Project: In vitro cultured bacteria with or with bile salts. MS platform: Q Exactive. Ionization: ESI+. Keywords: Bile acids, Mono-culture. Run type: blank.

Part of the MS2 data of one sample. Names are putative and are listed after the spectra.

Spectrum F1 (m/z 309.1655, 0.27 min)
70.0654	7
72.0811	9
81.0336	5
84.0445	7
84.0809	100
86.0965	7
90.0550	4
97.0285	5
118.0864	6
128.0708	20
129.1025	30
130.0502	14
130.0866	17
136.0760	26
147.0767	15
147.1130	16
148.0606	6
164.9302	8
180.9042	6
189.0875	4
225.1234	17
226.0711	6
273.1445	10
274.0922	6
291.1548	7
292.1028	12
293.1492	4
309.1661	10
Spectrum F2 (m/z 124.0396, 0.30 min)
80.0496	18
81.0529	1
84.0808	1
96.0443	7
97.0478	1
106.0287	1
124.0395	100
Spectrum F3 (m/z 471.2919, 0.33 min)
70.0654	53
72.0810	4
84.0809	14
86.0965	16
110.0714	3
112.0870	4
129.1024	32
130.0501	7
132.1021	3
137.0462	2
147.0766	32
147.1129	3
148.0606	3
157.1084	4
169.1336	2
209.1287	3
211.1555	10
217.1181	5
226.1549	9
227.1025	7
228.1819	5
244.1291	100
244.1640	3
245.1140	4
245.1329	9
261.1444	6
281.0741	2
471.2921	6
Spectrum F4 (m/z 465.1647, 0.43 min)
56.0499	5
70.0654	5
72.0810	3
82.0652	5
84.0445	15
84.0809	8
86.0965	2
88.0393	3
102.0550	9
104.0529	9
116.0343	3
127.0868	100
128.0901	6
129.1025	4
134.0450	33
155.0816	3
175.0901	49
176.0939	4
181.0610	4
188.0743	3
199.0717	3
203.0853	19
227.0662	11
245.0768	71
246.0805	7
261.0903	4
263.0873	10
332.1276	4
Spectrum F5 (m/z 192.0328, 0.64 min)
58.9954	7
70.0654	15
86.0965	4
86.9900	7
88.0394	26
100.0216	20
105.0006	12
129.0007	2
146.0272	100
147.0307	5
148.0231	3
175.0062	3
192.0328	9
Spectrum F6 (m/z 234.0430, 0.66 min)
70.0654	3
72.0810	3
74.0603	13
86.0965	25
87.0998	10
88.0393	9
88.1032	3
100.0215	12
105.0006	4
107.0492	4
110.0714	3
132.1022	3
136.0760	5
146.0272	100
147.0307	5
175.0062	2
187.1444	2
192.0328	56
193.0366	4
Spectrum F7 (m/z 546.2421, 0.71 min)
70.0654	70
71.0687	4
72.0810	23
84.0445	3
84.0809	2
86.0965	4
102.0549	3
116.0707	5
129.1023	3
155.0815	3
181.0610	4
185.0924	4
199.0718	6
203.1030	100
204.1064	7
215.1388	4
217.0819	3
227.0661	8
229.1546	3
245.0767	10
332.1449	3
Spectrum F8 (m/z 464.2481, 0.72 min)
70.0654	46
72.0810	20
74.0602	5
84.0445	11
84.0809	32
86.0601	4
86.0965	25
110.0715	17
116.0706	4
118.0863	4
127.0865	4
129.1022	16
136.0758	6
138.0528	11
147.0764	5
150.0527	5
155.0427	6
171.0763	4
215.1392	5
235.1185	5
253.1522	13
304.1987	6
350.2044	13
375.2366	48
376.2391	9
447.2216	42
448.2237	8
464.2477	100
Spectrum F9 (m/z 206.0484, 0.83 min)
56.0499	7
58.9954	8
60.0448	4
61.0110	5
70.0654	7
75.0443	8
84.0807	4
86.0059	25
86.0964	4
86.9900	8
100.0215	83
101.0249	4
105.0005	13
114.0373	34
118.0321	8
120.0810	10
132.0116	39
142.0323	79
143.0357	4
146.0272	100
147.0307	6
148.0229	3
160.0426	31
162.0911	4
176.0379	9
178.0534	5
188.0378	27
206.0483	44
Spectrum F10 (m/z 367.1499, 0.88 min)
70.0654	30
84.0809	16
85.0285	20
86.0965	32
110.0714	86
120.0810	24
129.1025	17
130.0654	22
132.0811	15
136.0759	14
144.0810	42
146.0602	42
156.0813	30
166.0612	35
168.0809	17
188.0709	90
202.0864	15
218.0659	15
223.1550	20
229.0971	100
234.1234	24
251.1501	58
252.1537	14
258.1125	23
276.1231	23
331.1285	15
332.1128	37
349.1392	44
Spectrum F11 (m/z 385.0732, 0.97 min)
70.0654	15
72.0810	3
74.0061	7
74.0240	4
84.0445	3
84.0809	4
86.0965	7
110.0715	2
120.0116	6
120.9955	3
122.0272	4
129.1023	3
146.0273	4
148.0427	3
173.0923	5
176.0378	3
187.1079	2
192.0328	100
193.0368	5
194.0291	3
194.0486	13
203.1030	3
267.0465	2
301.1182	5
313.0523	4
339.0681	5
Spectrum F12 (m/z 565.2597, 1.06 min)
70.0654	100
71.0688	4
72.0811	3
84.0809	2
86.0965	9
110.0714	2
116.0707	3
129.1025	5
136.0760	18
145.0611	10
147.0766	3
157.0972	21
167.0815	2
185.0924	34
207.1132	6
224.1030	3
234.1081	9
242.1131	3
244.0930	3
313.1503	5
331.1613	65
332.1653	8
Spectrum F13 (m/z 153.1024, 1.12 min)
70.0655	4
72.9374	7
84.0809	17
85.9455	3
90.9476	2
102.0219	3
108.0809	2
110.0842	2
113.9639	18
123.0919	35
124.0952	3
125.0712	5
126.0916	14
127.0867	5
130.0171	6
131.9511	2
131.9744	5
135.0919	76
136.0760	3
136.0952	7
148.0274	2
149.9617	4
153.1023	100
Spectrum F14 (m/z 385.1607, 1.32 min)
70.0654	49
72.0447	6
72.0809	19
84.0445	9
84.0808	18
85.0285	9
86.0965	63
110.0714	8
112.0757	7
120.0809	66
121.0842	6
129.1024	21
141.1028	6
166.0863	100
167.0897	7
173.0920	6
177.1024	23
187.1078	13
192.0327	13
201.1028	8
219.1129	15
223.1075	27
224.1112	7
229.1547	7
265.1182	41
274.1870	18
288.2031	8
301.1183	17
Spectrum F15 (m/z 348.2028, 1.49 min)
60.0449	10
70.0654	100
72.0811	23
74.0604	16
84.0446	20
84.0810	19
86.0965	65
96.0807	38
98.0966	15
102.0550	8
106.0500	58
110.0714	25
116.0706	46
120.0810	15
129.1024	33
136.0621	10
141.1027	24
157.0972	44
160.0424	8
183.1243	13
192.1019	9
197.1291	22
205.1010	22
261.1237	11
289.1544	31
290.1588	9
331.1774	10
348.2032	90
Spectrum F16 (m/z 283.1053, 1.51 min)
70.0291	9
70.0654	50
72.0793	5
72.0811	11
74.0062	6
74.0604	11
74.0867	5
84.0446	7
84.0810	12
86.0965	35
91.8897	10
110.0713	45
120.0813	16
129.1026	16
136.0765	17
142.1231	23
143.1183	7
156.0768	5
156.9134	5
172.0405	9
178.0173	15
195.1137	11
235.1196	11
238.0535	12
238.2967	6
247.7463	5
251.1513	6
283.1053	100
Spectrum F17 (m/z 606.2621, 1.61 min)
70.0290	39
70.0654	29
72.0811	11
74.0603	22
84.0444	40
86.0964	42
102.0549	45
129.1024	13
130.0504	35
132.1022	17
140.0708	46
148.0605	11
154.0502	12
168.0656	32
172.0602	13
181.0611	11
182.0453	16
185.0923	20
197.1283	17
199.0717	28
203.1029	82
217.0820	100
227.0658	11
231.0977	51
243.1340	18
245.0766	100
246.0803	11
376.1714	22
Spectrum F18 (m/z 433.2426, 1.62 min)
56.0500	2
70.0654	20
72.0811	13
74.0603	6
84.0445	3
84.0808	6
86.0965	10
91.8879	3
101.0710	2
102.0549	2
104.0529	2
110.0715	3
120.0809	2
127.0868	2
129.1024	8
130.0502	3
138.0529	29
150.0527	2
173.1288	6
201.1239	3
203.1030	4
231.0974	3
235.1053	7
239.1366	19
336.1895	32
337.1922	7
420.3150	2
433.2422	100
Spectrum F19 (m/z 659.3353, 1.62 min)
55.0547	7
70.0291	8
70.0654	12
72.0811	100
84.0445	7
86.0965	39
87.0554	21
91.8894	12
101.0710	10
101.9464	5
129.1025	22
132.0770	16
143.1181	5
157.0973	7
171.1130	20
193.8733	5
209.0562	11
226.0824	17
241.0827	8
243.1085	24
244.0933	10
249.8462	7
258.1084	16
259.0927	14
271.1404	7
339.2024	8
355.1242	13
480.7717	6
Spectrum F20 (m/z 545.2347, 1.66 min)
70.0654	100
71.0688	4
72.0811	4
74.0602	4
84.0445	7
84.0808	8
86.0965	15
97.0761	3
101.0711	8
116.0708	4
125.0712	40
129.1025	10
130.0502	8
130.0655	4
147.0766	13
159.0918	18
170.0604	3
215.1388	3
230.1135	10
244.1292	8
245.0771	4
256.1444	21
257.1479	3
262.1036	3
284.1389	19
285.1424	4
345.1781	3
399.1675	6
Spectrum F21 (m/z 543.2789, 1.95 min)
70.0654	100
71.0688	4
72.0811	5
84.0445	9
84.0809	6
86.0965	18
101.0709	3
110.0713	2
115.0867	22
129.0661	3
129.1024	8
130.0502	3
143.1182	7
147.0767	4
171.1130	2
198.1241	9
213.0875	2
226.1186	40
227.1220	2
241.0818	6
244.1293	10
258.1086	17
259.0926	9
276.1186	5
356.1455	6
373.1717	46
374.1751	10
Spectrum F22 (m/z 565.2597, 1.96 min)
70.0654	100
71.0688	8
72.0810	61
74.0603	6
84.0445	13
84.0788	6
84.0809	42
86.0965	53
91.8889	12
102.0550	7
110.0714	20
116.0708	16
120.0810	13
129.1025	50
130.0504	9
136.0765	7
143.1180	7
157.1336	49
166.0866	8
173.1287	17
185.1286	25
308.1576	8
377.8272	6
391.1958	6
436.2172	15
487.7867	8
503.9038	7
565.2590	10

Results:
F1 (309.1655): Likely formula C12H24N2O7 ([M+H]+, ion C12H25N2O7+).
Assigned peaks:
70.0654 = C4H8N+
72.0811 = C4H10N+
81.0336 = C5H5O+
84.0445 = C4H6NO+
84.0809 = C5H10N+
86.0965 = C5H12N+
90.0550 = C3H8NO2+
97.0285 = C5H5O2+
118.0864 = C5H12NO2+
128.0708 = C6H10NO2+
129.1025 = C6H13N2O+
130.0502 = C5H8NO3+
130.0866 = C6H12NO2+
136.0760 = C8H10NO+
147.0767 = C5H11N2O3+
147.1130 = C6H15N2O2+
148.0606 = C5H10NO4+
189.0875 = C7H13N2O4+
225.1234 = C11H17N2O3+ (loss of CH8O4)
273.1445 = C12H21N2O5+ (loss of 2 H2O)
291.1548 = C12H23N2O6+ (loss of H2O)
309.1661 = C12H25N2O7+ precursor
F2 (124.0396): Composition C6H6NO2+; not identified further. Likely class: Pyridines and derivatives.
Assigned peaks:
80.0496 = C5H6N+ (loss of CO2)
96.0443 = C5H6NO+ (loss of CO)
106.0287 = C6H4NO+ (loss of H2O)
124.0395 = C6H6NO2+ precursor
F3 (471.2919): Likely formula C21H38N6O6 ([M+H]+, ion C21H39N6O6+).
Candidates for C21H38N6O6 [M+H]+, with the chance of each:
CC(C)C(NC(=O)C(N)CCCCN)C(=O)N1CCCC1C(=O)NC(CCC(N)=O)C(=O)O (in silico), p=20%
none of these, p=80%
Assigned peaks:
70.0654 = C4H8N+
84.0809 = C5H10N+
86.0965 = C5H12N+
112.0870 = C5H10N3+
129.1024 = C6H13N2O+
130.0501 = C5H8NO3+
147.0766 = C5H11N2O3+
157.1084 = C6H13N4O+
211.1555 = C10H19N4O+
217.1181 = C9H17N2O4+
226.1549 = C11H20N3O2+
227.1025 = C10H15N2O4+
228.1819 = C10H22N5O+
244.1291 = C10H18N3O4+
261.1444 = C11H21N2O5+
471.2921 = C21H39N6O6+ precursor
F4 (465.1647): Likely formula C17H28N4O9S ([M+H]+, ion C17H29N4O9S+). Likely class: Polypeptides.
Candidates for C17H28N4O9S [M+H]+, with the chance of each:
CSCCC(NC(=O)C(C)N)C(=O)NC(CCC(=O)O)C(=O)NC(CC(=O)O)C(=O)O (in silico), p=18%
none of these, p=82%
Assigned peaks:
56.0499 = C3H6N+
70.0654 = C4H8N+
82.0652 = C5H8N+
84.0445 = C4H6NO+
84.0809 = C5H10N+
102.0550 = C4H8NO2+
104.0529 = C4H10NS+
127.0868 = C6H11N2O+
129.1025 = C6H13N2O+
134.0450 = C4H8NO4+
175.0901 = C7H15N2OS+
181.0610 = C8H9N2O3+
227.0662 = C9H11N2O5+
245.0768 = C9H13N2O6+
261.0903 = C10H17N2O4S+
263.0873 = C9H15N2O7+
F5 (192.0328): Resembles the [M+H]+ spectrum of a known compound (CC(NC(CS)C(=O)O)C(=O)O, m/z 194.0482); the precursor differs by -H2. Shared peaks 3, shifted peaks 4. So [M+H]+ of C6H9NO4S. Probably two fewer hydrogens (one more ring or double bond); the site is not known. Treat the relationship as a lead only. Co-elutes with F6, which gives this ion as a fragment: possibly formed in the source.
Assigned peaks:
58.9954 = C2H3S+
86.9900 = C3H3OS+
88.0394 = C3H6NO2+
100.0216 = C4H6NS+ (loss of C2H4O4)
105.0006 = C3H5O2S+ (loss of C3H5NO2)
129.0007 = C5H5O2S+ (loss of CH5NO2)
146.0272 = C5H8NO2S+ (loss of CH2O2)
192.0328 = C6H10NO4S+ precursor
F6 (234.0430): Likely formula C8H11NO5S ([M+H]+, ion C8H12NO5S+). Likely class: Carboxylic acids and derivatives.
Candidates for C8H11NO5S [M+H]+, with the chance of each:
3-acetyl-2-methyl-1,3-thiazolidine-2,4-dicarboxylic acid, CC(=O)N1C(C(=O)O)CSC1(C)C(=O)O, p=50%
COC(=O)C1CSC(C(=O)O)N1C(C)=O, p=4%
2-acetamido-3-[(E)-2-carboxyethenyl]sulfanylpropanoic acid, CC(=O)NC(CSC=CC(=O)O)C(=O)O, p=3%
3-acetylsulfanyl-2-(2-oxopropanoylamino)propanoic acid, CC(=O)SCC(NC(=O)C(C)=O)C(=O)O, p=3%
none of these, p=40%
Assigned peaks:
74.0603 = C3H8NO+
86.0965 = C5H12N+
88.0393 = C3H6NO2+
100.0215 = C4H6NS+
105.0006 = C3H5O2S+
136.0760 = C8H10NO+ (loss of H2O4S)
146.0272 = C5H8NO2S+ (loss of C3H4O3)
192.0328 = C6H10NO4S+ (loss of C2H2O)
F7 (546.2421): Composition C22H36N5O11+; not identified further. Likely class: Polypeptides.
Assigned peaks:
70.0654 = C4H8N+
72.0810 = C4H10N+
86.0965 = C5H12N+
116.0707 = C5H10NO2+
199.0718 = C8H11N2O4+
203.1030 = C8H15N2O4+
227.0661 = C9H11N2O5+
245.0767 = C9H13N2O6+
F8 (464.2481): Likely formula C20H35N5O6 ([M+Na]+, ion C20H35N5NaO6+).
Assigned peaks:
70.0654 = C4H8N+
72.0810 = C4H10N+
74.0602 = C3H8NO+
84.0445 = C4H6NO+
84.0809 = C5H10N+
86.0601 = C4H8NO+
86.0965 = C5H12N+
110.0715 = C5H8N3+
116.0706 = C5H10NO2+
118.0863 = C5H12NO2+
127.0865 = C6H11N2O+
129.1022 = C6H13N2O+
136.0758 = C8H10NO+
138.0528 = C5H9NNaO2+
147.0764 = C5H11N2O3+
150.0527 = C6H9NNaO2+
155.0427 = C4H8N2NaO3+
171.0763 = C7H11N2O3+
215.1392 = C10H19N2O3+
253.1522 = C11H22N2NaO3+
304.1987 = C12H26N5O4+
375.2366 = C18H32N4NaO3+ (loss of C2H3NO3)
447.2216 = C20H32N4NaO6+ (loss of NH3)
464.2477 = C20H35N5NaO6+ precursor
F9 (206.0484): Likely formula C7H11NO4S ([M+H]+, ion C7H12NO4S+).
Candidates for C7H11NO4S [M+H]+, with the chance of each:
CC(C(=O)O)C1NC(C(=O)O)CS1 (in silico), p=9%
CC(=O)C(O)C1NC(C(=O)O)CS1 (in silico), p=6%
none of these, p=85%
Assigned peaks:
56.0499 = C3H6N+
58.9954 = C2H3S+
61.0110 = C2H5S+
70.0654 = C4H8N+
75.0443 = C3H7O2+
84.0807 = C5H10N+
86.0059 = C3H4NS+
86.0964 = C5H12N+
86.9900 = C3H3OS+
100.0215 = C4H6NS+
105.0005 = C3H5O2S+
114.0373 = C5H8NS+ (loss of C2H4O4)
118.0321 = C4H8NOS+ (loss of C3H4O3)
132.0116 = C4H6NO2S+ (loss of C3H6O2)
142.0323 = C6H8NOS+ (loss of CH2O2 + H2O)
146.0272 = C5H8NO2S+ (loss of C2H4O2)
160.0426 = C6H10NO2S+ (loss of CH2O2)
176.0379 = C6H10NO3S+ (loss of CH2O)
178.0534 = C6H12NO3S+ (loss of CO)
188.0378 = C7H10NO3S+ (loss of H2O)
206.0483 = C7H12NO4S+ precursor
F10 (367.1499): Likely formula C17H22N2O7 ([M+H]+, ion C17H23N2O7+).
Candidates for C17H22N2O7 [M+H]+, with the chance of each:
1-beta-D-Glucopyranosyl-L-tryptophan, NC(Cc1cn(C2OC(CO)C(O)C(O)C2O)c2ccccc12)C(=O)O, p=9%
Tryptophan 2-C-mannoside, NC(Cc1c(C2OC(CO)C(O)C(O)C2O)[nH]c2ccccc12)C(=O)O, p=6%
none of these, p=85%
Assigned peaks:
70.0654 = C4H8N+
84.0809 = C5H10N+
85.0285 = C4H5O2+
86.0965 = C5H12N+
120.0810 = C8H10N+
129.1025 = C6H13N2O+
130.0654 = C9H8N+
132.0811 = C9H10N+
136.0759 = C8H10NO+
144.0810 = C10H10N+
146.0602 = C9H8NO+
156.0813 = C11H10N+
168.0809 = C12H10N+
188.0709 = C11H10NO2+
202.0864 = C12H12NO2+
218.0659 = C8H12NO6+
229.0971 = C13H13N2O2+
258.1125 = C15H16NO3+
276.1231 = C15H18NO4+ (loss of C2H5NO3)
331.1285 = C17H19N2O5+ (loss of 2 H2O)
332.1128 = C17H18NO6+ (loss of H2O + NH3)
349.1392 = C17H21N2O6+ (loss of H2O)
F11 (385.0732): Likely formula C12H20N2O8S2 ([M+H]+, ion C12H21N2O8S2+).
Candidates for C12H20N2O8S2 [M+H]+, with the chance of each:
CC(O)C(=O)NC(CSSCC(NC(=O)C(C)O)C(=O)O)C(=O)O (in silico), p=15%
none of these, p=85%
Assigned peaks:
70.0654 = C4H8N+
74.0061 = C2H4NS+
86.0965 = C5H12N+
120.0116 = C3H6NO2S+
122.0272 = C3H8NO2S+
173.0923 = C7H13N2O3+
192.0328 = C6H10NO4S+
194.0486 = C6H12NO4S+
313.0523 = C9H17N2O6S2+ (loss of C3H4O2)
339.0681 = C11H19N2O6S2+ (loss of CH2O2)
F12 (565.2597): Likely formula C25H36N6O9 ([M+H]+, ion C25H37N6O9+). Likely class: Polypeptides.
Candidates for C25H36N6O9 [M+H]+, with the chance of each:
CC(N)C(=O)NC(Cc1ccc(O)cc1)C(=O)N1CCCC1C(=O)NC(CO)C(=O)NCC(=O)NC(C)C(=O)O (in silico), p=17%
none of these, p=83%
Assigned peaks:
70.0654 = C4H8N+
86.0965 = C5H12N+
129.1025 = C6H13N2O+
136.0760 = C8H10NO+
145.0611 = C5H9N2O3+
157.0972 = C7H13N2O2+
185.0924 = C8H13N2O3+
207.1132 = C11H15N2O2+
234.1081 = C8H16N3O5+
331.1613 = C13H23N4O6+
F13 (153.1024): Composition C8H13N2O+; not identified further.
Assigned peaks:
70.0655 = C4H8N+ (loss of C4H5NO)
84.0809 = C5H10N+ (loss of C3H3NO)
123.0919 = C7H11N2+ (loss of CH2O)
125.0712 = C6H9N2O+ (loss of C2H4)
126.0916 = C7H12NO+ (loss of HCN)
127.0867 = C6H11N2O+ (loss of C2H2)
135.0919 = C8H11N2+ (loss of H2O)
153.1023 = C8H13N2O+ precursor
F14 (385.1607): Likely formula C17H24N2O8 ([M+H]+, ion C17H25N2O8+). Likely class: Carboxylic acids and derivatives.
Candidates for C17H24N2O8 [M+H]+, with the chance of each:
O=C(CNC1OC(CO)C(O)C(O)C1O)NC(Cc1ccccc1)C(=O)O (in silico), p=15%
NCC(=O)NC(Cc1ccccc1)C(=O)OC1OC(CO)C(O)C(O)C1O (in silico), p=3%
none of these, p=82%
Assigned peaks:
70.0654 = C4H8N+
72.0447 = C3H6NO+
72.0809 = C4H10N+
84.0445 = C4H6NO+
84.0808 = C5H10N+
85.0285 = C4H5O2+
86.0965 = C5H12N+
112.0757 = C6H10NO+
120.0809 = C8H10N+
129.1024 = C6H13N2O+
141.1028 = C7H13N2O+
166.0863 = C9H12NO2+
173.0920 = C7H13N2O3+
177.1024 = C10H13N2O+
187.1078 = C8H15N2O3+
201.1028 = C12H13N2O+
219.1129 = C12H15N2O2+
223.1075 = C11H15N2O3+
229.1547 = C11H21N2O3+
265.1182 = C13H17N2O4+
301.1183 = C16H17N2O4+ (loss of CH8O4)
F15 (348.2028): Formula only (level 4): C17H25N5O3, [M+H]+.
Assigned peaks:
60.0449 = C2H6NO+
70.0654 = C4H8N+
72.0811 = C4H10N+
74.0604 = C3H8NO+
84.0446 = C4H6NO+
84.0810 = C5H10N+
86.0965 = C5H12N+
96.0807 = C6H10N+
98.0966 = C6H12N+
102.0550 = C4H8NO2+
106.0500 = C3H8NO3+
110.0714 = C5H8N3+
116.0706 = C5H10NO2+
120.0810 = C8H10N+
129.1024 = C6H13N2O+
136.0621 = C5H6N5+
141.1027 = C7H13N2O+
157.0972 = C7H13N2O2+
183.1243 = C8H15N4O+
192.1019 = C11H14NO2+
197.1291 = C10H17N2O2+
261.1237 = C14H17N2O3+ (loss of C3H9N3)
289.1544 = C16H21N2O3+ (loss of CH5N3)
331.1774 = C17H23N4O3+ (loss of NH3)
348.2032 = C17H26N5O3+ precursor
F16 (283.1053): [M+Na]+ of C14H16N2O3: cyclo(tyrosyl-prolyl), O=C1NC(Cc2ccc(O)cc2)C(=O)N2CCCC12, or an isomer much like it. Likely class: Carboxylic acids and derivatives. This ion alone may not settle the call.
Assigned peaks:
70.0291 = C3H4NO+
70.0654 = C4H8N+
72.0811 = C4H10N+
74.0604 = C3H8NO+
84.0446 = C4H6NO+
84.0810 = C5H10N+
86.0965 = C5H12N+
120.0813 = C8H10N+
129.1026 = C6H13N2O+
136.0765 = C8H10NO+
172.0405 = C10H6NO2+
283.1053 = C14H16N2NaO3+ precursor
F17 (606.2621): Likely formula C24H39N5O13 ([M+H]+, ion C24H40N5O13+).
Assigned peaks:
70.0290 = C3H4NO+
70.0654 = C4H8N+
72.0811 = C4H10N+
74.0603 = C3H8NO+
84.0444 = C4H6NO+
86.0964 = C5H12N+
102.0549 = C4H8NO2+
129.1024 = C6H13N2O+
130.0504 = C5H8NO3+
132.1022 = C6H14NO2+
140.0708 = C7H10NO2+
148.0605 = C5H10NO4+
154.0502 = C7H8NO3+
168.0656 = C8H10NO3+
172.0602 = C7H10NO4+
181.0611 = C8H9N2O3+
185.0923 = C8H13N2O3+
197.1283 = C10H17N2O2+
199.0717 = C8H11N2O4+
203.1029 = C8H15N2O4+
217.0820 = C8H13N2O5+
227.0658 = C9H11N2O5+
231.0977 = C9H15N2O5+
243.1340 = C11H19N2O4+
245.0766 = C9H13N2O6+
376.1714 = C15H26N3O8+
F18 (433.2426): Likely formula C20H34N4O5 ([M+Na]+, ion C20H34N4NaO5+). Likely class: Polypeptides.
Candidates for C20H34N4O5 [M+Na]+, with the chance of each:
CC(C)C(N)C(=O)NC(C(=O)N1CCCC1C(=O)N1CCCC1C(=O)O)C(C)C, p=34%
none of these, p=66%
Assigned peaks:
56.0500 = C3H6N+
70.0654 = C4H8N+
72.0811 = C4H10N+
74.0603 = C3H8NO+
84.0445 = C4H6NO+
84.0808 = C5H10N+
86.0965 = C5H12N+
101.0710 = C4H9N2O+
102.0549 = C4H8NO2+
110.0715 = C5H8N3+
120.0809 = C8H10N+
127.0868 = C6H11N2O+
129.1024 = C6H13N2O+
130.0502 = C5H8NO3+
138.0529 = C5H9NNaO2+
150.0527 = C6H9NNaO2+
173.1288 = C8H17N2O2+
201.1239 = C9H17N2O3+
203.1030 = C8H15N2O4+
231.0974 = C9H15N2O5+
235.1053 = C10H16N2NaO3+
239.1366 = C10H20N2NaO3+
336.1895 = C15H27N3NaO4+ (loss of C5H7NO)
433.2422 = C20H34N4NaO5+ precursor
F19 (659.3353): Likely formula C27H46N8O11 ([M+H]+, ion C27H47N8O11+). Likely class: Polypeptides.
Assigned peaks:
55.0547 = C4H7+
70.0291 = C3H4NO+
70.0654 = C4H8N+
72.0811 = C4H10N+
84.0445 = C4H6NO+
86.0965 = C5H12N+
87.0554 = C3H7N2O+
101.0710 = C4H9N2O+
129.1025 = C6H13N2O+
132.0770 = C4H10N3O2+
143.1181 = C7H15N2O+
157.0973 = C7H13N2O2+
171.1130 = C8H15N2O2+
226.0824 = C9H12N3O4+
244.0933 = C9H14N3O5+
258.1084 = C10H16N3O5+
259.0927 = C10H15N2O6+
271.1404 = C11H19N4O4+
F20 (545.2347): Likely formula C25H32N6O8 ([M+H]+, ion C25H33N6O8+). Likely class: Polypeptides.
Candidates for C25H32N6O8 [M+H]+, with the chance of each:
NC(=O)CCC(NC(=O)C(CC(=O)O)NC(=O)C(Cc1c[nH]c2ccccc12)NC(=O)C1CCCN1)C(=O)O (in silico), p=22%
none of these, p=78%
Assigned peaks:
70.0654 = C4H8N+
84.0445 = C4H6NO+
84.0808 = C5H10N+
86.0965 = C5H12N+
101.0711 = C4H9N2O+
116.0708 = C5H10NO2+
125.0712 = C6H9N2O+
129.1025 = C6H13N2O+
130.0502 = C5H8NO3+
130.0655 = C9H8N+
147.0766 = C5H11N2O3+
159.0918 = C10H11N2+
230.1135 = C9H16N3O4+
244.1292 = C10H18N3O4+
256.1444 = C15H18N3O+
284.1389 = C16H18N3O2+
399.1675 = C20H23N4O5+
F21 (543.2789): Likely formula C23H38N6O9 ([M+H]+, ion C23H39N6O9+).
Candidates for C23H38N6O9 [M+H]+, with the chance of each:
CCC(C)C(NC(=O)CN)C(=O)N1CCCC1C(=O)NC(CCC(N)=O)C(=O)NC(CCC(=O)O)C(=O)O (in silico), p=10%
CC(C)CC(NC(=O)CN)C(=O)N1CCCC1C(=O)NC(CCC(N)=O)C(=O)NC(CCC(=O)O)C(=O)O (in silico), p=7%
none of these, p=83%
Assigned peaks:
70.0654 = C4H8N+
72.0811 = C4H10N+
84.0445 = C4H6NO+
84.0809 = C5H10N+
86.0965 = C5H12N+
115.0867 = C5H11N2O+
129.1024 = C6H13N2O+
143.1182 = C7H15N2O+
198.1241 = C9H16N3O2+
226.1186 = C10H16N3O3+
241.0818 = C10H13N2O5+
244.1293 = C10H18N3O4+
258.1086 = C10H16N3O5+
259.0926 = C10H15N2O6+
276.1186 = C10H18N3O6+
356.1455 = C15H22N3O7+
373.1717 = C15H25N4O7+
F22 (565.2597): Composition C23H38N6NaO9+; not identified further. This ion alone may not settle the call.
Assigned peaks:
70.0654 = C4H8N+
72.0810 = C4H10N+
74.0603 = C3H8NO+
84.0445 = C4H6NO+
84.0809 = C5H10N+
86.0965 = C5H12N+
102.0550 = C4H8NO2+
110.0714 = C5H8N3+
116.0708 = C5H10NO2+
120.0810 = C8H10N+
129.1025 = C6H13N2O+
130.0504 = C5H8NO3+
136.0765 = C8H10NO+
143.1180 = C7H15N2O+
157.1336 = C8H17N2O+
166.0866 = C9H12NO2+
173.1287 = C8H17N2O2+
185.1286 = C9H17N2O2+
436.2172 = C18H31N5NaO6+
565.2590 = C23H38N6NaO9+ precursor
